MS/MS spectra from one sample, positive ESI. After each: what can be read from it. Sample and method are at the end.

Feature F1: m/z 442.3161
299.149,"11" [C15H23O6+]
291.231,"6" [C19H31O2+]
221.117,"3"
165.091,"11" [C10H13O2+]
163.112,"2"
161.081,"3"
153.091,"2"
149.096,"4"
147.117,"3"
147.080,"2"
135.080,"6" [C9H11O+]
121.065,"13" [C8H9O+]
117.055,"100" [C5H9O3+]
93.070,"2"
87.045,"6" [C4H7O2+]
85.102,"6" [C6H13+]
Result: C24H44NO6+; most likely C24H40O6 as [M+NH4]+. No structure assigned. Likely class: Phenol ethers. Estimated probability 0.98. tR 10.9 min.
Possible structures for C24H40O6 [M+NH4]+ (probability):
  CCCCCCCCCc1ccc(OCCOCCOCCOCC(=O)OC)cc1: 43%
  CCCCCCC(C)(C)c1ccc(OCCOCCOCCOCC(=O)OC)cc1 (in silico): 4%
  something else: 53%

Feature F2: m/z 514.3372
363.253,"15" [C22H35O4+]
319.227,"2"
273.221,"4" [C19H29O+]
237.112,"14" [C13H17O4+]
177.091,"2"
161.081,"9" [C7H13O4+]
147.080,"22" [C10H11O+]
117.055,"100" [C5H9O3+]
85.102,"11" [C6H13+]
Result: C27H48NO8+; most likely C27H44O8 as [M+NH4]+. No structure assigned. Estimated probability 0.96. tR 10.9 min.

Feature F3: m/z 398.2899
255.123,"31" [C13H19O5+]
177.091,"11" [C11H13O2+]
165.091,"3"
149.096,"13" [C10H13O+]
149.060,"2"
135.080,"4" [C9H11O+]
133.065,"7" [C9H9O+]
121.065,"8" [C8H9O+]
117.055,"100" [C5H9O3+]
105.070,"3"
85.102,"10" [C6H13+]
Result: The ion is C22H40NO5+. Likely class: Phenol ethers. Estimated probability 1.00. tR 10.9 min.

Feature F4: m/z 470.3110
470.311,"3" [C25H44NO7+ (precursor)]
363.253,"15" [C22H35O4+]
319.227,"49" [C20H31O3+]
303.232,"3"
273.221,"5" [C19H29O+]
237.112,"23" [C13H17O4+]
193.086,"24" [C11H13O3+]
189.127,"3"
177.091,"4" [C11H13O2+]
175.112,"3"
161.060,"4"
147.080,"36" [C10H11O+]
133.065,"11" [C9H9O+]
119.086,"3"
119.049,"4"
117.055,"100" [C5H9O3+]
105.070,"2"
85.102,"40" [C6H13+]
Result: C25H44NO7+; most likely C25H40O7 as [M+NH4]+. No structure assigned. Estimated probability 0.91. tR 10.9 min.

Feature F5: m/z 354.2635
211.096,"43" [C11H15O4+]
151.075,"23" [C9H11O2+]
133.065,"4"
121.065,"10" [C8H9O+]
117.055,"100" [C5H9O3+]
85.102,"34" [C6H13+]
Result: The ion is C20H36NO4+. Estimated probability 1.00. tR 10.9 min.

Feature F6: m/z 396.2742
309.169,"7" [C17H25O5+]
295.154,"12" [C16H23O5+]
291.159,"29"
281.138,"19" [C15H21O5+]
249.148,"7" [C15H21O3+]
235.096,"26"
191.106,"9" [C12H15O2+]
175.112,"7" [C12H15O+]
163.112,"8" [C11H15O+]
161.096,"10" [C11H13O+]
161.081,"9" [C7H13O4+]
149.096,"6" [C10H13O+]
147.080,"18" [C10H11O+]
125.133,"25" [C9H17+]
121.065,"7" [C8H9O+]
119.049,"8" [C8H7O+]
117.055,"100" [C5H9O3+]
83.086,"37" [C6H11+]
Result: C22H38NO5+; most likely C22H34O5 as [M+NH4]+. No structure assigned. Estimated probability 1.00. tR 11.0 min.

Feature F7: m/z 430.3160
265.164,"5" [C12H25O6+]
189.164,"3"
149.132,"85" [C11H17+]
149.081,"4"
147.117,"6" [C11H15+]
135.117,"5" [C10H15+]
131.070,"10" [C6H11O3+]
121.101,"21" [C9H13+]
117.055,"5" [C5H9O3+]
107.086,"30" [C8H11+]
105.070,"3"
95.086,"5" [C7H11+]
95.050,"4" [C6H7O+]
93.070,"100" [C7H9+]
91.055,"10" [C7H7+]
91.039,"3"
81.070,"12" [C6H9+]
79.055,"6" [C6H7+]
Result: C23H44NO6+; most likely C23H40O6 as [M+NH4]+. No structure assigned. Estimated probability 0.97. tR 11.0 min.

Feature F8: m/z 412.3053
255.122,"32" [C13H19O5+]
177.091,"12" [C11H13O2+]
165.091,"3"
149.096,"14" [C10H13O+]
149.060,"2"
135.080,"5" [C9H11O+]
133.065,"8" [C9H9O+]
121.101,"2"
121.065,"9" [C8H9O+]
117.055,"100" [C5H9O3+]
105.070,"3"
85.102,"16" [C6H13+]
Result: The ion is C23H42NO5+. Estimated probability 0.99. tR 11.1 min.

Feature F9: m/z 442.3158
299.149,"12" [C15H23O6+]
291.232,"3"
221.117,"3"
165.091,"13" [C10H13O2+]
161.081,"3"
149.096,"4"
135.080,"6" [C9H11O+]
133.065,"2"
121.065,"14" [C8H9O+]
117.055,"100" [C5H9O3+]
93.070,"2"
87.045,"6" [C4H7O2+]
85.102,"6" [C6H13+]
Result: C24H44NO6+; most likely C24H40O6 as [M+NH4]+. No structure assigned. Likely class: Phenol ethers. Estimated probability 0.98. tR 11.1 min.
Possible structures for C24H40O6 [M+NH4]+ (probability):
  CCCCCCCCCc1ccc(OCCOCCOCCOCC(=O)OC)cc1: 43%
  CCCCCCC(C)(C)c1ccc(OCCOCCOCCOCC(=O)OC)cc1 (in silico): 4%
  something else: 53%

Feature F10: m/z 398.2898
255.122,"31" [C13H19O5+]
177.091,"11" [C11H13O2+]
165.091,"3"
149.096,"14" [C10H13O+]
149.060,"2"
135.080,"5" [C9H11O+]
133.065,"8" [C9H9O+]
121.065,"8" [C8H9O+]
117.055,"100" [C5H9O3+]
105.070,"3"
85.102,"9" [C6H13+]
Result: The ion is C22H40NO5+. Likely class: Phenol ethers. Estimated probability 1.00. tR 11.1 min.

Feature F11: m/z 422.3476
373.275,"5"
341.247,"5"
223.117,"32" [C9H19O6+]
163.097,"10" [C7H15O4+]
149.081,"6" [C6H13O4+]
141.163,"7" [C10H21+]
131.070,"27" [C6H11O3+]
121.101,"4"
117.091,"14" [C6H13O2+]
117.055,"100" [C5H9O3+]
99.117,"7" [C7H15+]
95.086,"6" [C7H11+]
91.040,"5" [C3H7O3+]
89.060,"6"
87.045,"7" [C4H7O2+]
85.102,"76" [C6H13+]
83.086,"8" [C6H11+]
81.071,"4"
Result: C22H48NO6+; most likely C22H44O6 as [M+NH4]+. No structure assigned. Estimated probability 0.97. tR 11.3 min.
Possible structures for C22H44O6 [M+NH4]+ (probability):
  methyl 2-[2-[2-(2-tridecoxyethoxy)ethoxy]ethoxy]acetate, CCCCCCCCCCCCCOCCOCCOCCOCC(=O)OC: 28%
  something else: 72%

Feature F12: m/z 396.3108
323.221,"10" [C19H31O4+]
267.159,"37" [C15H23O4+]
211.096,"5" [C11H15O4+]
207.138,"7" [C13H19O2+]
151.075,"12" [C9H11O2+]
133.065,"11" [C9H9O+]
121.065,"3"
117.055,"100" [C5H9O3+]
Result: The ion is C23H42NO4+. Likely class: Benzene and substituted derivatives. Estimated probability 0.98. tR 11.3 min.

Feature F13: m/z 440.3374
408.301,"4"
367.248,"10" [C21H35O5+]
311.185,"25" [C17H27O5+]
233.154,"8" [C15H21O2+]
205.159,"5" [C14H21O+]
189.127,"5" [C13H17O+]
177.127,"7" [C12H17O+]
177.091,"4" [C11H13O2+]
149.096,"5" [C10H13O+]
145.086,"14" [C7H13O3+]
133.065,"8" [C9H9O+]
121.101,"4"
121.065,"8" [C8H9O+]
117.055,"100" [C5H9O3+]
109.101,"4"
95.086,"5" [C7H11+]
87.045,"4"
81.071,"4"
Result: C25H46NO5+; most likely C25H42O5 as [M+NH4]+. No structure assigned. Estimated probability 0.97. tR 11.3 min.

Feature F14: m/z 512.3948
494.384,"100" [C29H52NO5+]
476.373,"49" [C29H50NO4+]
445.327,"39"
431.313,"38"
413.303,"46"
403.320,"53" [C26H43O3+]
371.294,"52"
228.123,"34" [C11H18NO4+]
135.117,"46" [C10H15+]
123.117,"38" [C9H15+]
121.101,"66" [C9H13+]
117.055,"37" [C5H9O3+]
109.101,"46" [C8H13+]
107.086,"37" [C8H11+]
104.071,"77" [C4H10NO2+]
95.086,"63" [C7H11+]
93.070,"33" [C7H9+]
81.071,"48" [C6H9+]
Result: Ion formula probably C29H54NO6+. This ion alone may not settle the call. Estimated probability 0.89. tR 11.6 min.

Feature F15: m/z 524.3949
475.339,"45"
457.329,"44"
443.315,"66" [C28H43O4+]
415.321,"71" [C27H43O3+]
383.294,"46"
163.148,"42" [C12H19+]
149.133,"43" [C11H17+]
147.117,"48" [C11H15+]
137.132,"50" [C10H17+]
135.117,"51" [C10H15+]
133.101,"53" [C10H13+]
127.039,"99" [C6H7O3+]
123.117,"56" [C9H15+]
121.101,"72" [C9H13+]
109.102,"100" [C8H13+]
107.086,"53" [C8H11+]
95.086,"99" [C7H11+]
81.070,"61" [C6H9+]
Result: C30H54NO6+; most likely C30H50O6 as [M+NH4]+. No structure assigned. Estimated probability 0.90. tR 11.7 min.

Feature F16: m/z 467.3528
467.353,"100" [C31H47O3+ (precursor)]
435.335,"67"
201.164,"32" [C15H21+]
171.117,"28" [C13H15+]
149.133,"40" [C11H17+]
147.117,"40" [C11H15+]
145.101,"31" [C11H13+]
135.117,"54" [C10H15+]
133.101,"39" [C10H13+]
123.117,"51" [C9H15+]
121.102,"67" [C9H13+]
119.086,"36" [C9H11+]
109.101,"88" [C8H13+]
107.086,"54" [C8H11+]
95.086,"93" [C7H11+]
93.070,"43" [C7H9+]
83.086,"28" [C6H11+]
81.071,"65" [C6H9+]
Result: The ion is C31H47O3+. Likely class: Prenol lipids. Estimated probability 1.00. tR 11.7 min.

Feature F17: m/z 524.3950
457.325,"38"
443.312,"58"
425.301,"64"
415.320,"100" [C27H43O3+]
383.294,"77"
313.301,"33"
149.132,"43" [C11H17+]
135.117,"55" [C10H15+]
133.101,"49" [C10H13+]
123.117,"52" [C9H15+]
121.101,"66" [C9H13+]
109.102,"71" [C8H13+]
107.086,"52" [C8H11+]
95.086,"76" [C7H11+]
93.070,"36" [C7H9+]
89.060,"66"
83.086,"34" [C6H11+]
81.070,"62" [C6H9+]
Result: C30H54NO6+; most likely C30H50O6 as [M+NH4]+. No structure assigned. Estimated probability 0.90. tR 11.8 min.

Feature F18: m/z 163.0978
163.098,"81" [C8H11N4+ (precursor)]
140.082,"15"
136.087,"46" [C7H10N3+]
123.079,"20" [C6H9N3+•]
122.072,"100" [C6H8N3+]
121.101,"3"
121.076,"3"
121.066,"2"
107.086,"4"
97.076,"12" [C5H9N2+]
95.061,"12" [C5H7N2+]
93.070,"2"
82.053,"24"
81.045,"31" [C4H5N2+]
Result: The ion is C8H11N4+. Estimated probability 1.00. tR 11.8 min.

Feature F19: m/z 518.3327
489.222,"26"
219.138,"32" [C14H19O2+]
191.143,"27" [C13H19O+]
179.106,"23" [C11H15O2+]
173.133,"23" [C13H17+]
161.096,"32" [C11H13O+]
135.117,"18" [C10H15+]
133.101,"100" [C10H13+]
131.070,"31" [C6H11O3+]
121.101,"22" [C9H13+]
119.086,"27" [C9H11+]
109.101,"18" [C8H13+]
107.086,"26" [C8H11+]
105.070,"54" [C8H9+]
95.086,"18" [C7H11+]
93.070,"26" [C7H9+]
91.055,"18" [C7H7+]
81.070,"25" [C6H9+]
Result: C26H48NO9+; most likely C26H44O9 as [M+NH4]+. No structure assigned. Estimated probability 0.85. tR 11.9 min.

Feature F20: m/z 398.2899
349.202,"10"
255.123,"23" [C13H19O5+]
177.091,"9" [C11H13O2+]
171.138,"26" [C10H19O2+]
149.096,"9" [C10H13O+]
145.086,"5" [C7H13O3+]
139.112,"16" [C9H15O+]
133.065,"7" [C9H9O+]
131.070,"22" [C6H11O3+]
121.101,"6" [C9H13+]
121.065,"10" [C8H9O+]
117.055,"100" [C5H9O3+]
111.117,"9" [C8H15+]
97.102,"10" [C7H13+]
97.065,"6" [C6H9O+]
93.070,"5" [C7H9+]
85.102,"8" [C6H13+]
81.071,"5" [C6H9+]
Result: C22H40NO5+; most likely C22H36O5 as [M+NH4]+. No structure assigned. Estimated probability 0.95. tR 11.9 min.

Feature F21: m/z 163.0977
163.098,"87" [C8H11N4+ (precursor)]
140.082,"14"
136.087,"43" [C7H10N3+]
123.079,"20" [C6H9N3+•]
122.072,"100" [C6H8N3+]
121.076,"3"
107.086,"3"
98.072,"2"
97.076,"11" [C5H9N2+]
95.061,"10" [C5H7N2+]
82.053,"21"
81.045,"26" [C4H5N2+]
Result: The ion is C8H11N4+. Estimated probability 1.00. tR 12.0 min.

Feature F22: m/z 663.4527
663.456,"6" [C42H64O4P+ (precursor)]
607.391,"31" [C38H56O4P+]
551.328,"55" [C34H48O4P+]
495.266,"100" [C30H40O4P+]
439.203,"60" [C26H32O4P+]
383.140,"42" [C22H24O4P+]
327.078,"28"
Result: Tris(2,4-di-tert-butylphenyl)phosphate, C42H63O4P, [M+H]+, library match (level 2). SMILES CC(C)(C)c1ccc(OP(=O)(Oc2ccc(C(C)(C)C)cc2C(C)(C)C)Oc2ccc(C(C)(C)C)cc2C(C)(C)C)c(C(C)(C)C)c1. Class: Organic acids and derivatives / Organic phosphoric acids and derivatives. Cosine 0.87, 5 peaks. tR 12.0 min.

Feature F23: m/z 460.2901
237.149,"19" [C14H21O3+]
219.138,"62" [C14H19O2+]
191.143,"17" [C13H19O+]
179.107,"36" [C11H15O2+]
173.132,"13" [C13H17+]
161.096,"46" [C11H13O+]
135.117,"13" [C10H15+]
133.101,"100" [C10H13+]
131.070,"48" [C6H11O3+]
121.101,"11" [C9H13+]
119.086,"16" [C9H11+]
117.055,"11" [C5H9O3+]
107.086,"15" [C8H11+]
105.070,"67" [C8H9+]
95.086,"12" [C7H11+]
93.070,"27" [C7H9+]
91.055,"17" [C7H7+]
81.070,"23" [C6H9+]
Result: C23H42NO8+; most likely C23H38O8 as [M+NH4]+. No structure assigned. Estimated probability 0.90. tR 12.1 min.

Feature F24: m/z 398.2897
349.201,"12"
255.123,"25" [C13H19O5+]
177.091,"11" [C11H13O2+]
171.138,"26" [C10H19O2+]
149.096,"9" [C10H13O+]
147.081,"5" [C10H11O+]
145.086,"6" [C7H13O3+]
139.111,"19" [C9H15O+]
135.081,"5" [C9H11O+]
133.065,"7" [C9H9O+]
131.070,"22" [C6H11O3+]
121.101,"6" [C9H13+]
121.065,"7" [C8H9O+]
117.055,"100" [C5H9O3+]
111.117,"11" [C8H15+]
97.102,"11" [C7H13+]
85.102,"8" [C6H13+]
81.071,"5" [C6H9+]
Result: C22H40NO5+; most likely C22H36O5 as [M+NH4]+. No structure assigned. Estimated probability 0.94. tR 12.2 min.

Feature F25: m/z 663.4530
663.457,"6" [C42H64O4P+ (precursor)]
607.391,"30" [C38H56O4P+]
551.328,"52" [C34H48O4P+]
495.266,"100" [C30H40O4P+]
439.203,"58" [C26H32O4P+]
383.141,"39" [C22H24O4P+]
327.078,"25"
Result: Level 2: Tris(2,4-di-tert-butylphenyl)phosphate | C42H63O4P | [M+H]+ | CC(C)(C)c1ccc(OP(=O)(Oc2ccc(C(C)(C)C)cc2C(C)(C)C)Oc2ccc(C(C)(C)C)cc2C(C)(C)C)c(C(C)(C)C)c1. (Organic acids and derivatives / Organic phosphoric acids and derivatives). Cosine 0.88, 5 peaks. tR 12.2 min.

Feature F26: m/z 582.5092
358.295,"15" [C20H40NO4+]
340.285,"41" [C20H38NO3+]
308.259,"4"
280.263,"6" [C18H34NO+]
251.237,"3"
233.227,"5" [C17H29+]
149.132,"4"
135.117,"8" [C10H15+]
123.117,"4" [C9H15+]
121.101,"8" [C9H13+]
109.101,"7" [C8H13+]
107.086,"5" [C8H11+]
97.102,"7" [C7H13+]
95.086,"11" [C7H11+]
93.070,"4" [C7H9+]
90.055,"100" [C3H8NO2+]
83.086,"6" [C6H11+]
81.070,"9" [C6H9+]
Result: C35H68NO5+; most likely C35H67NO5 as [M+H]+. No structure assigned. Likely class: Carboxylic acids and derivatives. Estimated probability 0.98. tR 12.3 min.
Possible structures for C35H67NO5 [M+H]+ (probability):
  COC(=O)CNC(=O)CC(CCCCCCCCCCCC(C)C)OC(=O)CCCCCCCCCCCC(C)C (in silico): 20%
  something else: 80%

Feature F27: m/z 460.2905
237.148,"14" [C14H21O3+]
219.138,"57" [C14H19O2+]
191.143,"15" [C13H19O+]
179.107,"35" [C11H15O2+]
173.133,"18" [C13H17+]
161.096,"45" [C11H13O+]
151.112,"13" [C10H15O+]
147.117,"11" [C11H15+]
143.086,"10" [C11H11+]
133.101,"100" [C10H13+]
131.070,"41" [C6H11O3+]
121.101,"14" [C9H13+]
119.086,"18" [C9H11+]
107.086,"16" [C8H11+]
105.070,"59" [C8H9+]
93.070,"21" [C7H9+]
91.055,"23" [C7H7+]
81.070,"22" [C6H9+]
Result: C23H42NO8+; most likely C23H38O8 as [M+NH4]+. No structure assigned. Estimated probability 0.90. tR 12.3 min.

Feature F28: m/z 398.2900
349.201,"10"
255.122,"24" [C13H19O5+]
177.091,"8" [C11H13O2+]
171.138,"22" [C10H19O2+]
149.096,"12" [C10H13O+]
145.086,"6" [C7H13O3+]
139.112,"19" [C9H15O+]
135.081,"4"
133.065,"5" [C9H9O+]
131.070,"23" [C6H11O3+]
121.102,"6" [C9H13+]
121.065,"6" [C8H9O+]
117.055,"100" [C5H9O3+]
111.117,"8" [C8H15+]
97.101,"9" [C7H13+]
97.065,"5" [C6H9O+]
93.070,"4"
85.102,"7" [C6H13+]
Result: C22H40NO5+; most likely C22H36O5 as [M+NH4]+. No structure assigned. Estimated probability 0.95. tR 12.3 min.

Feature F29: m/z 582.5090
358.295,"16" [C20H40NO4+]
340.285,"40" [C20H38NO3+]
308.258,"5" [C19H34NO2+]
280.262,"5"
251.236,"4" [C17H31O+]
233.226,"6" [C17H29+]
149.133,"5" [C11H17+]
135.117,"8" [C10H15+]
123.117,"4" [C9H15+]
121.101,"8" [C9H13+]
109.101,"6" [C8H13+]
107.086,"4" [C8H11+]
97.101,"7" [C7H13+]
95.086,"12" [C7H11+]
93.070,"4"
90.055,"100" [C3H8NO2+]
83.086,"6" [C6H11+]
81.071,"9" [C6H9+]
Result: C35H68NO5+; most likely C35H67NO5 as [M+H]+. No structure assigned. Likely class: Carboxylic acids and derivatives. Estimated probability 0.98. tR 12.3 min.
Possible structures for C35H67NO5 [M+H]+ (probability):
  COC(=O)CNC(=O)CC(CCCCCCCCCCCC(C)C)OC(=O)CCCCCCCCCCCC(C)C (in silico): 20%
  something else: 80%

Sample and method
Source given for the study: environmental samples
Instrument: Q Exactive
Preparation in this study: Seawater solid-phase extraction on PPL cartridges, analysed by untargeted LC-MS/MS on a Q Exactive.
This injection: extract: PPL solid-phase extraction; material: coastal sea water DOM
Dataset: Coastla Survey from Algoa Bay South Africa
